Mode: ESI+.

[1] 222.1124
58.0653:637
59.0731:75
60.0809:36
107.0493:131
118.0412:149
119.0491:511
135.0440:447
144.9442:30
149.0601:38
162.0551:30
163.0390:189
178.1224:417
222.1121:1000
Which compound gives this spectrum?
Composition C12H16NO3+; not identified further. Estimated probability 1.00. tR 306 s.
Fragment ions: 222.1121 precursor; 178.1224 C11H16NO+ (loss of CO2); 163.0390 C9H7O3+ (loss of C3H9N); 162.0551 C9H8NO2+ (loss of C3H8O); 149.0601 C9H9O2+ (loss of C3H7NO); 135.0440 C8H7O2+ (loss of C4H9NO); 119.0491 C8H7O+; 118.0412 C8H6O+•; 107.0493 C7H7O+; 60.0809 C3H10N+; 58.0653 C3H8N+

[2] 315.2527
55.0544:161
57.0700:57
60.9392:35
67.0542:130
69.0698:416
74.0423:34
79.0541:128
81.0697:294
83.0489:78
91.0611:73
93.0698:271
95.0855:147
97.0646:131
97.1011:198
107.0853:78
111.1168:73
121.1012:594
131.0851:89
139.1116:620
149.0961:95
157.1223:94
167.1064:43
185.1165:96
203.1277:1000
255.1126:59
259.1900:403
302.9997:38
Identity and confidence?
[M+H]+, C18H34O4, CCCCOC(=O)CCCCCCCCC(=O)OCCCC, Dibutyl sebacate [level 2]. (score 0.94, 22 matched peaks). tR 308 s.
Fragment ions: 259.1900 C14H27O4+ (loss of C4H8); 203.1277 C10H19O4+; 185.1165 C10H17O3+; 167.1064 C10H15O2+; 157.1223 C9H17O2+; 149.0961 C10H13O+; 139.1116 C9H15O+; 131.0851 C10H11+; 121.1012 C9H13+; 111.1168 C8H15+; 107.0853 C8H11+; 97.1011 C7H13+; 97.0646 C6H9O+; 95.0855 C7H11+; 93.0698 C7H9+; 83.0489 C5H7O+; 81.0697 C6H9+; 79.0541 C6H7+; 69.0698 C5H9+; 67.0542 C5H7+; 57.0700 C4H9+; 55.0544 C4H7+

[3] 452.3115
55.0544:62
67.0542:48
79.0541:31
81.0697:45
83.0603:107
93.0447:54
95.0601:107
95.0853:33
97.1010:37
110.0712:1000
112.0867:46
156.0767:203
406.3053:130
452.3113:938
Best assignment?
C24H42N3O5+; most likely C24H41N3O5 as [M+H]+. No structure assigned. Class: Carboxylic acids and derivatives. Estimated probability 0.92. tR 309 s.
Structure candidates for C24H41N3O5 [M+H]+, most likely first: O=C(O)CCCCCCCCCCCCCCCCC(=O)NC(Cc1cnc[nH]1)C(=O)O (in silico) (0.09); O=C(CCCCCCCC1OC1CCCCCCCCO)NC(Cc1cnc[nH]1)C(=O)O (in silico) (0.05); something else (0.86)
Fragment ions: 452.3113 precursor; 406.3053 C23H40N3O3+ (loss of CH2O2); 156.0767 C6H10N3O2+; 112.0867 C5H10N3+; 110.0712 C5H8N3+; 95.0601 C5H7N2+; 93.0447 C5H5N2+; 83.0603 C4H7N2+; 81.0697 C6H9+; 67.0542 C5H7+; 55.0544 C4H7+

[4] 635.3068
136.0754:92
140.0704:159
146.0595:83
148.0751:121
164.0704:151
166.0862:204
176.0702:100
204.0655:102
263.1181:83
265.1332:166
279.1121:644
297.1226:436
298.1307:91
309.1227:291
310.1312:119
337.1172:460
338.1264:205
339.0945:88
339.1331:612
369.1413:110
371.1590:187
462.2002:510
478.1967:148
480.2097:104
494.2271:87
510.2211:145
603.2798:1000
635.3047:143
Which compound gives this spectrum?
C34H43N4O8+; most likely C34H42N4O8 as [M+H]+. No structure assigned. Estimated probability 0.93. tR 309 s.
Structure candidates for C34H42N4O8 [M+H]+, most likely first: CCC1=C(C)C(=O)NC1Cc1[nH]c2c(c1C)C(=O)C(C(=O)OC)C2c1[nH]c(CC2NC(=O)C(CCO)=C2C)c(C)c1CCC(=O)O (in silico) (0.07); C=CC1=C(C)C(Cc2[nH]c(C3c4[nH]c(CC5NC(=O)C(C)C5CCO)c(C)c4C(=O)C3C(=O)OC)c(CCC(=O)O)c2C)NC1=O (in silico) (0.03); something else (0.90)
Fragment ions: 635.3047 precursor; 603.2798 C33H39N4O7+ (loss of CH4O); 494.2271 C27H32N3O6+; 478.1967 C26H28N3O6+; 462.2002 C23H30N2O8+•; 371.1590 C20H23N2O5+; 339.1331 C19H19N2O4+; 338.1264 C19H18N2O4+•; 337.1172 C19H17N2O4+; 310.1312 C18H18N2O3+•; 309.1227 C18H17N2O3+; 297.1226 C17H17N2O3+; 279.1121 C17H15N2O2+; 265.1332 C17H17N2O+; 263.1181 C17H15N2O+; 204.0655 C11H10NO3+; 176.0702 C10H10NO2+; 166.0862 C9H12NO2+; 164.0704 C9H10NO2+; 148.0751 C9H10NO+; 146.0595 C9H8NO+; 140.0704 C7H10NO2+; 136.0754 C8H10NO+

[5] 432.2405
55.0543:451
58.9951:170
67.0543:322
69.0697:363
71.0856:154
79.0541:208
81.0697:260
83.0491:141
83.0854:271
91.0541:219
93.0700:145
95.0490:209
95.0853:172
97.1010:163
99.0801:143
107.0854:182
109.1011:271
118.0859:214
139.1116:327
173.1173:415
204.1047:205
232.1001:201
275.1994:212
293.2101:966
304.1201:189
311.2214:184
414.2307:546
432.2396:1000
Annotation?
Best ion formula, uncertain: C21H38NO6S+. Estimated probability 0.54. tR 309 s.
Fragment ions: 432.2396 precursor; 414.2307 C21H36NO5S+ (loss of H2O); 311.2214 C18H31O4+; 304.1201 C13H22NO5S+; 293.2101 C18H29O3+; 275.1994 C18H27O2+; 232.1001 C10H18NO3S+; 204.1047 C9H18NO2S+; 173.1173 C9H17O3+; 139.1116 C9H15O+; 118.0859 C5H12NO2+; 109.1011 C8H13+; 107.0854 C8H11+; 99.0801 C6H11O+; 97.1010 C7H13+; 95.0853 C7H11+; 95.0490 C6H7O+; 93.0700 C7H9+; 91.0541 C7H7+; 83.0854 C6H11+; 83.0491 C5H7O+; 81.0697 C6H9+; 79.0541 C6H7+; 71.0856 C5H11+; 69.0697 C5H9+; 67.0543 C5H7+; 58.9951 C2H3S+; 55.0543 C4H7+

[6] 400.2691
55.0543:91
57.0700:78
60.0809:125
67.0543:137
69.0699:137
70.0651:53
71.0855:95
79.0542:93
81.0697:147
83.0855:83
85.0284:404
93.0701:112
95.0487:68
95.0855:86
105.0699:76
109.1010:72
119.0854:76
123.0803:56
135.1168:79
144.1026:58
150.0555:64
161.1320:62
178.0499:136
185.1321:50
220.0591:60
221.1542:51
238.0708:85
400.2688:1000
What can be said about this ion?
Lipid: CAR 14:2;O2 (C21H37NO6, [M+H]+). tR 310 s.
Fragment ions: 400.2688 precursor; 221.1542 C14H21O2+; 185.1321 C14H17+; 178.0499 C9H8NO3+; 161.1320 C12H17+; 150.0555 C8H8NO2+; 144.1026 C7H14NO2+; 135.1168 C10H15+; 123.0803 C8H11O+; 119.0854 C9H11+; 109.1010 C8H13+; 105.0699 C8H9+; 95.0855 C7H11+; 95.0487 C6H7O+; 93.0701 C7H9+; 85.0284 C4H5O2+; 83.0855 C6H11+; 81.0697 C6H9+; 79.0542 C6H7+; 71.0855 C5H11+; 70.0651 C4H8N+; 69.0699 C5H9+; 67.0543 C5H7+; 60.0809 C3H10N+; 57.0700 C4H9+; 55.0543 C4H7+

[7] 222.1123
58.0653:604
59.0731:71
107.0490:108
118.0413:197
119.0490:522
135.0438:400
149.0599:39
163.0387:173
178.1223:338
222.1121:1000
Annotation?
Composition C12H16NO3+; not identified further. Estimated probability 1.00. tR 310 s.
Fragment ions: 222.1121 precursor; 178.1223 C11H16NO+ (loss of CO2); 163.0387 C9H7O3+ (loss of C3H9N); 149.0599 C9H9O2+ (loss of C3H7NO); 135.0438 C8H7O2+ (loss of C4H9NO); 119.0490 C8H7O+; 118.0413 C8H6O+•; 107.0490 C7H7O+; 58.0653 C3H8N+

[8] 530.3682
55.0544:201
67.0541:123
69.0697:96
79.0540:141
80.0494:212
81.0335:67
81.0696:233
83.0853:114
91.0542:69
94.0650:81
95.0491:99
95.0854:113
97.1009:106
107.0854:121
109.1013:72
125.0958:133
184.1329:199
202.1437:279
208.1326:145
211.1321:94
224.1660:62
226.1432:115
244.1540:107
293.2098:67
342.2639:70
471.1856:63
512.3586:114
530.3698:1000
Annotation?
Best ion formula, uncertain: C28H52NO8+. Estimated probability 0.84. tR 311 s.
Fragment ions: 530.3698 precursor; 512.3586 C28H50NO7+ (loss of H2O); 342.2639 C19H36NO4+; 293.2098 C18H29O3+; 244.1540 C12H22NO4+; 226.1432 C12H20NO3+; 211.1321 C12H19O3+; 208.1326 C12H18NO2+; 202.1437 C10H20NO3+; 184.1329 C10H18NO2+; 125.0958 C8H13O+; 109.1013 C8H13+; 107.0854 C8H11+; 97.1009 C7H13+; 95.0854 C7H11+; 95.0491 C6H7O+; 94.0650 C6H8N+; 91.0542 C7H7+; 83.0853 C6H11+; 81.0696 C6H9+; 81.0335 C5H5O+; 80.0494 C5H6N+; 79.0540 C6H7+; 69.0697 C5H9+; 67.0541 C5H7+; 55.0544 C4H7+

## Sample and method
Organism: Mus musculus
MS platform: Q Exactive
Study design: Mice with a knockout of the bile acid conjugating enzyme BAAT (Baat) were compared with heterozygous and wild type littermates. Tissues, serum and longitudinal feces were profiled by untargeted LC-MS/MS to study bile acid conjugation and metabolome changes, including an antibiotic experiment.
Genotype: Baat knockout
Material: feces
Extract: 70% methanol
Study: BAAT knockout mouse metabolome
